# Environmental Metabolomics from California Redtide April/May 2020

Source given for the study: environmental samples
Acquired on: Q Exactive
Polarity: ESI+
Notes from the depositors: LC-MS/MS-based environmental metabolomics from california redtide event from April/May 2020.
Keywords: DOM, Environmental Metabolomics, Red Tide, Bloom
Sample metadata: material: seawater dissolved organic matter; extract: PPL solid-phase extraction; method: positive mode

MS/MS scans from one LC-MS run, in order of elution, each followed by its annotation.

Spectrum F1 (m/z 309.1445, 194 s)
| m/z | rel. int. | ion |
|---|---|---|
| 120.0810 | 100 | C8H10N+ |
| 291.1334 | 94 |  |
| 98.0605 | 80 | C5H8NO+ |
| 166.0862 | 47 | C9H12NO2+ |
| 84.0450 | 44 | C4H6NO+ |
| 86.0970 | 39 | C5H12N+ |
| 245.1284 | 38 | C14H17N2O2+ loss of CH2O2 + H2O |
| 231.1128 | 35 | C13H15N2O2+ loss of C2H6O3 |
| 116.0709 | 28 | C5H10NO2+ |
| 277.1183 | 22 | C14H17N2O4+ loss of CH4O |
| 162.0760 | 21 | C6H12NO4+ |
| 144.0655 | 19 | C6H10NO3+ |
| 84.0813 | 18 | C5H10N+ |
| 129.1023 | 17 | C6H13N2O+ |
| 102.0553 | 7 | C4H8NO2+ |
| 309.1438 | 6 | C15H21N2O5+ (precursor) |
| 186.0914 | 6 | C12H12NO+ |
Identity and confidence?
Likely formula C15H20N2O5 ([M+H]+, ion C15H21N2O5+).

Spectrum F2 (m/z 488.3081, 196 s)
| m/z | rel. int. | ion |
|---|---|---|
| 86.0970 | 100 | C5H12N+ |
| 185.1649 | 45 | C10H21N2O+ |
| 213.1597 | 39 | C11H21N2O2+ |
| 258.1448 | 34 | C11H20N3O4+ |
| 116.0709 | 29 | C5H10NO2+ |
| 159.0764 | 27 | C6H11N2O3+ |
| 129.1024 | 23 | C6H13N2O+ |
| 84.0813 | 16 | C5H10N+ |
| 84.0450 | 16 | C4H6NO+ |
| 201.1233 | 13 | C9H17N2O3+ |
| 229.1184 | 12 | C10H17N2O4+ |
| 187.1078 | 12 | C8H15N2O3+ |
| 242.1498 | 11 | C11H20N3O3+ |
| 157.0972 | 11 | C7H13N2O2+ |
| 144.0656 | 10 | C6H10NO3+ |
| 161.0920 | 9 | C6H13N2O3+ |
| 215.1026 | 9 | C9H15N2O4+ |
| 143.1179 | 9 | C7H15N2O+ |
| 215.1391 | 9 | C10H19N2O3+ |
| 171.1128 | 9 | C8H15N2O2+ |
| 120.0658 | 9 | C4H10NO3+ |
| 276.1552 | 8 | C11H22N3O5+ |
| 147.0764 | 8 | C5H11N2O3+ |
| 286.1393 | 8 | C12H20N3O5+ |
| 157.1335 | 8 | C8H17N2O+ |
| 243.1336 | 8 | C11H19N2O4+ |
| 197.1285 | 8 | C10H17N2O2+ |
| 102.0553 | 7 | C4H8NO2+ |
| 176.0918 | 7 | C7H14NO4+ |
| 185.1291 | 7 | C9H17N2O2+ |
| 201.0872 | 7 | C8H13N2O4+ |
| 171.1491 | 7 | C9H19N2O+ |
| 183.1128 | 7 | C9H15N2O2+ |
| 169.0971 | 6 | C8H13N2O2+ |
| 488.3123 | 6 | C22H42N5O7+ (precursor) |
| 173.0921 | 6 | C7H13N2O3+ |
What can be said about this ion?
Likely formula C22H41N5O7 ([M+H]+, ion C22H42N5O7+). Likely class: Polypeptides.

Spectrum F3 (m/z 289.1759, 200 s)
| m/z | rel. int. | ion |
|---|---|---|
| 176.0916 | 100 | C7H14NO4+ |
| 86.0969 | 54 | C5H12N+ |
| 144.0654 | 41 | C6H10NO3+ |
| 116.0708 | 24 | C5H10NO2+ |
| 84.0449 | 15 | C4H6NO+ |
| 257.1279 | 14 |  |
| 158.0811 | 10 | C7H12NO3+ |
| 289.1788 | 8 | C13H25N2O5+ (precursor) |
| 159.0651 | 7 | C7H11O4+ |
| 120.0809 | 5 | C8H10N+ |
What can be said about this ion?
Likely formula C13H24N2O5 ([M+H]+, ion C13H25N2O5+). Likely class: Carboxylic acids and derivatives.

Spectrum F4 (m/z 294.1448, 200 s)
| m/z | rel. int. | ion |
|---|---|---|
| 200.0703 | 100 | C12H10NO2+ loss of C2H10N2O2 |
| 120.0808 | 83 | C8H10N+ |
| 175.0863 | 69 | C10H11N2O+ |
| 260.0912 | 47 |  |
| 180.1016 | 43 | C10H14NO2+ |
| 235.1072 | 37 | C12H15N2O3+ loss of C2H5NO |
| 121.0648 | 22 | C8H9O+ |
| 86.0968 | 21 | C5H12N+ |
| 91.0545 | 19 | C7H7+ |
| 234.1233 | 18 | C12H16N3O2+ loss of C2H4O2 |
| 87.0557 | 17 | C3H7N2O+ |
| 277.1177 | 14 |  |
| 131.0490 | 13 | C9H7O+ |
| 129.1022 | 12 |  |
| 172.0754 | 11 | C11H10NO+ |
| 130.0650 | 11 | C9H8N+ |
| 182.0597 | 11 | C12H8NO+ |
| 84.0812 | 11 | C5H10N+ |
| 217.0968 | 11 | C12H13N2O2+ loss of C2H7NO2 |
| 163.0751 | 10 | C10H11O2+ |
| 228.0651 | 9 |  |
| 146.0809 | 6 |  |
| 103.0543 | 5 | C8H7+ |
| 157.0646 | 5 | C11H9O+ |
| 245.0916 | 5 | C13H13N2O3+ loss of CH7NO |
Annotation?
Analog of asparaginyl-phenylalanine (NC(=O)CC(N)C(=O)NC(Cc1ccccc1)C(=O)O); mass difference +14.0157, +CH2. Ion C14H20N3O4+, neutral C14H19N3O4. Reads as one more CH2 (methylated form or homolog). The link is tentative.

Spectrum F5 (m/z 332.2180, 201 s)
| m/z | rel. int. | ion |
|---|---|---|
| 173.1285 | 100 | C8H17N2O2+ |
| 201.1233 | 83 | C9H17N2O3+ |
| 130.0863 | 82 | C6H12NO2+ |
| 86.0970 | 72 | C5H12N+ |
| 233.1494 | 69 | C10H21N2O4+ loss of C5H9NO |
| 128.1071 | 67 | C7H14NO+ |
| 127.0868 | 38 | C6H11N2O+ |
| 120.0810 | 30 | C8H10N+ |
| 132.1020 | 26 | C6H14NO2+ |
| 162.0761 | 26 | C6H12NO4+ |
| 84.0814 | 26 | C5H10N+ |
| 129.1024 | 25 | C6H13N2O+ |
| 102.0553 | 23 | C4H8NO2+ |
| 143.1179 | 21 | C7H15N2O+ |
| 187.1441 | 15 | C9H19N2O2+ |
| 170.0924 | 14 | C7H12N3O2+ |
| 215.1390 | 14 | C10H19N2O3+ |
| 84.0450 | 13 | C4H6NO+ |
| 138.0914 | 12 | C8H12NO+ |
| 175.0895 | 12 |  |
| 110.0716 | 11 | C5H8N3+ |
| 183.1128 | 11 | C9H15N2O2+ |
| 155.1179 | 9 | C8H15N2O+ |
| 136.0757 | 9 | C8H10NO+ |
| 116.0708 | 9 | C5H10NO2+ |
| 267.1451 | 8 |  |
| 314.2078 | 8 | C15H28N3O4+ loss of H2O |
| 197.1284 | 8 | C10H17N2O2+ |
| 146.1175 | 7 | C7H16NO2+ |
| 243.1330 | 7 |  |
| 111.0920 | 7 | C6H11N2+ |
| 184.0734 | 7 |  |
| 104.0532 | 7 |  |
| 144.1019 | 5 | C7H14NO2+ |
| 90.0555 | 5 | C3H8NO2+ |
| 155.0817 | 4 | C7H11N2O2+ |
Identity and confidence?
Likely formula C15H29N3O5 ([M+H]+, ion C15H30N3O5+).
Possible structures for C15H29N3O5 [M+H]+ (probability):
Val-Thr-Ile, CCC(C)C(NC(=O)C(NC(=O)C(N)C(C)C)C(C)O)C(=O)O (6%)
Val-Thr-Leu, CC(C)CC(NC(=O)C(NC(=O)C(N)C(C)C)C(C)O)C(=O)O (4%)
none of these (90%)

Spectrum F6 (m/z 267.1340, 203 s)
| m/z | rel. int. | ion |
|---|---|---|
| 180.1019 | 100 | C10H14NO2+ loss of C3H5NO2 |
| 120.0810 | 94 | C8H10N+ |
| 207.1129 | 28 | C11H15N2O2+ loss of C2H4O2 |
| 267.1347 | 10 | C13H19N2O4+ (precursor) |
| 86.0970 | 6 |  |
| 162.0913 | 4 |  |
| 163.0754 | 4 | C10H11O2+ |
What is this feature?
Level 3: related to the [M+H]+ ion of 3-hydroxypentanoyl phenylalanine, CCC(O)CC(=O)NC(Cc1ccccc1)C(=O)O, with +N -CH (+0.9952 Da). Likely C13H18N2O4, observed as [M+H]+. The scaffold is a hypothesis.

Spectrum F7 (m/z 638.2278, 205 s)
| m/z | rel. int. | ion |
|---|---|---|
| 84.0450 | 100 | C4H6NO+ |
| 144.0656 | 88 | C6H10NO3+ |
| 86.0970 | 79 | C5H12N+ |
| 128.0820 | 60 | C5H10N3O+ |
| 129.0660 | 58 | C5H9N2O2+ |
| 120.0811 | 51 | C8H10N+ |
| 136.0759 | 47 | C8H10NO+ |
| 129.1025 | 47 | C6H13N2O+ |
| 84.0814 | 44 | C5H10N+ |
| 239.1141 | 41 | C10H15N4O3+ |
| 293.0626 | 37 | C10H9N6O5+ |
| 239.0520 | 36 | C7H7N6O4+ |
| 211.1194 | 36 |  |
| 620.2154 | 36 | C32H27FN9O4+ loss of H2O |
| 240.0981 | 35 | C10H14N3O4+ |
| 265.0676 | 35 | C9H9N6O4+ |
| 116.0709 | 35 | C5H10NO2+ |
| 255.0974 | 32 | C11H15N2O5+ |
| 201.1235 | 31 | C9H17N2O3+ |
| 83.0611 | 30 | C4H7N2+ |
| 191.0487 | 30 |  |
| 438.3082 | 29 |  |
| 122.0096 | 27 |  |
| 101.0714 | 25 | C4H9N2O+ |
| 439.1283 | 23 |  |
| 161.0921 | 23 | C6H13N2O3+ |
| 169.0971 | 21 | C8H13N2O2+ |
| 382.1105 | 21 |  |
| 110.0717 | 18 |  |
| 211.1444 | 18 | C11H19N2O2+ |
| 146.0924 | 17 | C5H12N3O2+ |
| 183.1493 | 17 | C10H19N2O+ |
| 102.0555 | 16 | C4H8NO2+ |
| 185.1650 | 15 |  |
| 130.0864 | 15 |  |
| 504.1598 | 15 |  |
Which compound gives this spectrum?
Ion C32H29FN9O5+; neutral C32H28FN9O5, RDBE 23; structure open.

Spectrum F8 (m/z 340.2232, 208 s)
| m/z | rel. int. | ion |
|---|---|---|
| 227.1389 | 100 | C11H19N2O3+ |
| 130.0864 | 67 | C6H12NO2+ |
| 183.1492 | 56 | C10H19N2O+ |
| 211.1441 | 50 | C11H19N2O2+ |
| 86.0970 | 46 | C5H12N+ |
| 120.0810 | 16 | C8H10N+ |
| 98.0605 | 15 | C5H8NO+ |
| 84.0814 | 10 | C5H10N+ |
| 129.1024 | 9 | C6H13N2O+ |
| 136.0757 | 7 | C8H10NO+ |
| 110.0716 | 7 | C5H8N3+ |
| 84.0450 | 6 | C4H6NO+ |
| 126.0551 | 6 | C6H8NO2+ |
| 325.1710 | 6 |  |
| 340.2234 | 5 | C17H30N3O4+ (precursor) |
| 170.0924 | 5 | C7H12N3O2+ |
| 116.0708 | 5 | C5H10NO2+ |
What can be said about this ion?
Likely formula C17H29N3O4 ([M+H]+, ion C17H30N3O4+).
Possible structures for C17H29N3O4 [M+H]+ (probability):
COC(=O)C1CCCN1C(=O)C1CCCN1C(=O)C(N)CC(C)C (in silico) (11%)
none of these (89%)

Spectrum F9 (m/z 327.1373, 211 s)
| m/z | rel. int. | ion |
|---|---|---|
| 136.0756 | 100 | C8H10NO+ |
| 164.0738 | 48 | C6H14NO2S+ |
| 147.0469 | 17 | C6H11O2S+ |
| 104.0532 | 16 | C4H10NS+ |
| 119.0493 | 9 | C8H7O+ |
| 91.0547 | 8 | C7H7+ |
| 219.1126 | 7 | C12H15N2O2+ |
| 327.1369 | 4 | C15H23N2O4S+ (precursor) |
What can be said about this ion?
Likely formula C15H22N2O4S ([M+H]+, ion C15H23N2O4S+).
Possible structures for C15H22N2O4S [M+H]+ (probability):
COC(=O)C(CCSC)NC(=O)C(N)Cc1ccc(O)cc1 (in silico) (22%)
none of these (78%)

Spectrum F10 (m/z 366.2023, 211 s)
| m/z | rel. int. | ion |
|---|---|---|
| 196.0967 | 100 | C10H14NO3+ |
| 136.0756 | 67 | C8H10NO+ |
| 179.0701 | 52 | C10H11O3+ |
| 143.1178 | 35 | C7H15N2O+ |
| 173.1283 | 24 | C8H17N2O2+ |
| 267.1336 | 18 | C13H19N2O4+ loss of C5H9NO |
| 171.1126 | 17 | C8H15N2O2+ |
| 137.0596 | 16 | C8H9O2+ |
| 86.0969 | 16 | C5H12N+ |
| 207.1126 | 12 | C11H15N2O2+ |
| 120.0809 | 7 | C8H10N+ |
| 129.1023 | 7 | C6H13N2O+ |
| 147.0439 | 6 | C9H7O2+ |
| 119.0492 | 6 | C8H7O+ |
| 201.1231 | 6 | C9H17N2O3+ |
| 84.0813 | 5 | C5H10N+ |
| 84.0449 | 5 | C4H6NO+ |
| 116.0707 | 4 | C5H10NO2+ |
What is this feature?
Likely formula C18H27N3O5 ([M+H]+, ion C18H28N3O5+).

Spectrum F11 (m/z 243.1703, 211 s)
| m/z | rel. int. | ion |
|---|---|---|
| 130.0864 | 100 | C6H12NO2+ |
| 243.1703 | 62 | C12H23N2O3+ (precursor) |
| 86.0970 | 43 | C5H12N+ |
| 146.1176 | 16 | C7H16NO2+ loss of C5H7NO |
| 84.0450 | 5 | C4H6NO+ |
| 183.1493 | 5 | C10H19N2O+ loss of C2H4O2 |
| 197.1287 | 4 | C10H17N2O2+ loss of C2H6O |
| 132.1021 | 4 | C6H14NO2+ |
Best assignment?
The ion is C12H23N2O3+.

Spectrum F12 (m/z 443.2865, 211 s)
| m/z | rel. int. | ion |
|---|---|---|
| 217.1183 | 100 | C9H17N2O4+ |
| 86.0970 | 50 | C5H12N+ |
| 116.0709 | 34 | C5H10NO2+ |
| 229.1546 | 16 | C11H21N2O3+ |
| 199.1805 | 14 | C11H23N2O+ |
| 241.1182 | 11 | C11H17N2O4+ |
| 84.0450 | 10 | C4H6NO+ |
| 183.1492 | 9 | C10H19N2O+ |
| 201.1233 | 8 | C9H17N2O3+ |
| 130.0864 | 7 | C6H12NO2+ |
| 187.1078 | 7 | C8H15N2O3+ |
| 211.1440 | 7 | C11H19N2O2+ |
| 213.1233 | 6 | C10H17N2O3+ |
| 129.1024 | 6 | C6H13N2O+ |
| 84.0813 | 6 | C5H10N+ |
| 120.0809 | 6 | C8H10N+ |
| 169.0972 | 5 | C8H13N2O2+ |
| 273.1440 | 5 | C12H21N2O5+ |
| 227.1753 | 5 | C12H23N2O2+ |
| 141.1022 | 5 | C7H13N2O+ |
| 197.1286 | 5 | C10H17N2O2+ |
| 215.1031 | 4 | C9H15N2O4+ |
| 215.1389 | 4 | C10H19N2O3+ |
| 199.1078 | 4 | C9H15N2O3+ |
| 330.1654 | 4 | C14H24N3O6+ |
| 231.1339 | 4 | C10H19N2O4+ |
Which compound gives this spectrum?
Likely formula C21H38N4O6 ([M+H]+, ion C21H39N4O6+).

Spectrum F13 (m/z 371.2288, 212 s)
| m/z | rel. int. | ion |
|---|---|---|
| 86.0970 | 100 | C5H12N+ |
| 146.1176 | 85 | C7H16NO2+ |
| 208.1081 | 68 | C10H14N3O2+ |
| 353.2183 | 47 | C17H29N4O4+ loss of H2O |
| 181.0971 | 46 | C9H13N2O2+ |
| 180.1131 | 39 | C9H14N3O+ |
| 209.0920 | 35 | C10H13N2O3+ |
| 84.0450 | 29 | C4H6NO+ |
| 129.1024 | 27 | C6H13N2O+ |
| 83.0610 | 23 | C4H7N2+ |
| 89.0602 | 21 |  |
| 84.0814 | 19 | C5H10N+ |
| 201.1234 | 18 | C9H17N2O3+ |
| 143.1180 | 14 | C7H15N2O+ |
| 129.0660 | 13 | C5H9N2O2+ |
| 130.0864 | 13 | C6H12NO2+ |
| 133.0860 | 13 |  |
| 243.1703 | 11 | C12H23N2O3+ |
| 110.0717 | 9 | C5H8N3+ |
| 116.0709 | 8 | C5H10NO2+ |
| 132.1020 | 7 | C6H14NO2+ |
| 197.1284 | 6 | C10H17N2O2+ |
| 240.0979 | 6 | C10H14N3O4+ |
| 120.0810 | 5 | C8H10N+ |
| 102.0554 | 5 | C4H8NO2+ |
| 212.1031 | 4 | C9H14N3O3+ |
Best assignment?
Likely formula C17H30N4O5 ([M+H]+, ion C17H31N4O5+).

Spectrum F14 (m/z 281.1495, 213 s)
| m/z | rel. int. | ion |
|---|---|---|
| 180.1018 | 100 | C10H14NO2+ |
| 120.0810 | 83 | C8H10N+ |
| 221.1283 | 14 | C12H17N2O2+ loss of C2H4O2 |
| 281.1492 | 10 | C14H21N2O4+ (precursor) |
| 84.0449 | 8 | C4H6NO+ |
| 86.0970 | 6 | C5H12N+ |
| 121.0843 | 5 |  |
| 129.1023 | 4 | C6H13N2O+ |
| 163.0753 | 4 | C10H11O2+ |
Annotation?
Likely formula C14H20N2O4 ([M+H]+, ion C14H21N2O4+).
Possible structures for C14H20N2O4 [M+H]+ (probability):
COC(=O)C(Cc1ccccc1)NC(=O)C(N)C(C)O (in silico) (21%)
none of these (79%)

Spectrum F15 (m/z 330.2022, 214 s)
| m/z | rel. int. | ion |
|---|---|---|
| 171.1490 | 100 | C9H19N2O+ |
| 86.0969 | 44 | C5H12N+ |
| 157.0971 | 39 | C7H13N2O2+ |
| 199.1440 | 38 | C10H19N2O2+ |
| 243.1701 | 33 | C12H23N2O3+ loss of C3H5NO2 |
| 185.0919 | 18 | C8H13N2O3+ |
| 185.1647 | 16 | C10H21N2O+ |
| 231.1702 | 9 | C11H23N2O3+ loss of C4H5NO2 |
| 146.1174 | 9 | C7H16NO2+ |
| 84.0813 | 8 | C5H10N+ |
| 330.2029 | 7 | C15H28N3O5+ (precursor) |
| 129.1023 | 7 | C6H13N2O+ |
| 213.1595 | 5 | C11H21N2O2+ |
| 132.1019 | 5 | C6H14NO2+ |
| 130.0863 | 4 | C6H12NO2+ |
| 84.0449 | 4 | C4H6NO+ |
What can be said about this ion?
Likely formula C15H27N3O5 ([M+H]+, ion C15H28N3O5+).

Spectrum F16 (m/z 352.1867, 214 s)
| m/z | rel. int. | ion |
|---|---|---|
| 221.1283 | 100 | C12H17N2O2+ |
| 120.0809 | 67 | C8H10N+ |
| 196.0967 | 66 | C10H14NO3+ |
| 136.0757 | 66 | C8H10NO+ |
| 129.1023 | 64 | C6H13N2O+ |
| 159.1127 | 51 | C7H15N2O2+ |
| 179.0702 | 48 | C10H11O3+ |
| 86.0969 | 35 | C5H12N+ |
| 166.0861 | 19 | C9H12NO2+ |
| 187.1076 | 17 | C8H15N2O3+ |
| 101.0713 | 16 | C4H9N2O+ |
| 137.0596 | 16 | C8H9O2+ |
| 84.0813 | 14 | C5H10N+ |
| 249.1232 | 13 | C13H17N2O3+ |
| 84.0449 | 12 | C4H6NO+ |
| 253.1181 | 12 | C12H17N2O4+ loss of C5H9NO |
| 176.1067 | 10 | C11H14NO+ |
| 177.1022 | 8 | C10H13N2O+ |
| 119.0494 | 7 | C8H7O+ |
| 147.0440 | 7 | C9H7O2+ |
| 157.0971 | 7 | C7H13N2O2+ |
| 116.0708 | 7 | C5H10NO2+ |
| 104.0709 | 6 | C4H10NO2+ |
| 158.0963 | 6 | C11H12N+ |
| 251.1383 | 6 |  |
| 114.0916 | 6 | C6H12NO+ |
| 102.0553 | 5 | C4H8NO2+ |
| 87.0558 | 5 | C3H7N2O+ |
Which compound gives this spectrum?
Likely formula C17H25N3O5 ([M+H]+, ion C17H26N3O5+).

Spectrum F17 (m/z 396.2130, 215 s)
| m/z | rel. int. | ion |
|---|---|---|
| 196.0968 | 100 | C10H14NO3+ |
| 173.1284 | 59 | C8H17N2O2+ |
| 136.0757 | 51 | C8H10NO+ |
| 179.0702 | 50 | C10H11O3+ |
| 128.1071 | 32 | C7H14NO+ |
| 201.1233 | 31 | C9H17N2O3+ |
| 86.0970 | 22 | C5H12N+ |
| 297.1443 | 22 | C14H21N2O5+ loss of C5H9NO |
| 110.0716 | 17 | C5H8N3+ |
| 120.0810 | 16 | C8H10N+ |
| 137.0597 | 15 | C8H9O2+ |
| 223.1553 | 13 | C10H23O5+ |
| 84.0813 | 12 | C5H10N+ |
| 129.1024 | 12 | C6H13N2O+ |
| 84.0450 | 11 | C4H6NO+ |
| 203.1026 | 9 | C8H15N2O4+ |
| 237.1231 | 9 | C12H17N2O3+ |
| 116.0709 | 8 | C5H10NO2+ |
| 102.0554 | 7 | C4H8NO2+ |
| 251.1503 | 7 | C11H23O6+ |
| 147.0440 | 6 | C9H7O2+ |
| 138.0913 | 6 | C8H12NO+ |
| 119.0494 | 5 | C8H7O+ |
| 101.0713 | 5 | C4H9N2O+ |
| 178.1339 | 5 | C10H16N3+ |
| 155.1178 | 5 | C8H15N2O+ |
| 396.2124 | 5 | C19H30N3O6+ (precursor) |
| 126.0551 | 4 | C6H8NO2+ |
| 171.0762 | 4 | C7H11N2O3+ |
| 192.1019 | 4 | C11H14NO2+ |
Annotation?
Likely formula C19H29N3O6 ([M+H]+, ion C19H30N3O6+).
Possible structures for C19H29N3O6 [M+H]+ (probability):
COC(=O)C(Cc1ccc(O)cc1)NC(=O)C(NC(=O)C(N)C(C)C)C(C)O (in silico) (11%)
none of these (89%)

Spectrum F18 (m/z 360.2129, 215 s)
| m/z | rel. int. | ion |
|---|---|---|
| 86.0970 | 100 | C5H12N+ |
| 199.1805 | 36 | C11H23N2O+ |
| 176.0918 | 27 | C7H14NO4+ |
| 229.1546 | 24 | C11H21N2O3+ |
| 211.1440 | 21 | C11H19N2O2+ |
| 116.0708 | 19 | C5H10NO2+ |
| 134.0812 | 15 | C5H12NO3+ |
| 144.0655 | 14 | C6H10NO3+ |
| 84.0450 | 10 | C4H6NO+ |
| 227.1753 | 9 | C12H23N2O2+ |
| 157.1336 | 9 | C8H17N2O+ |
| 239.1389 | 8 | C12H19N2O3+ |
| 98.0605 | 6 | C5H8NO+ |
| 197.1285 | 6 | C10H17N2O2+ |
| 215.1390 | 6 | C10H19N2O3+ |
| 104.0709 | 5 | C4H10NO2+ |
| 201.1234 | 4 | C9H17N2O3+ |
| 184.1331 | 4 | C10H18NO2+ |
| 247.1286 | 4 | C10H19N2O5+ |
Which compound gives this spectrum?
Likely formula C16H29N3O6 ([M+H]+, ion C16H30N3O6+).
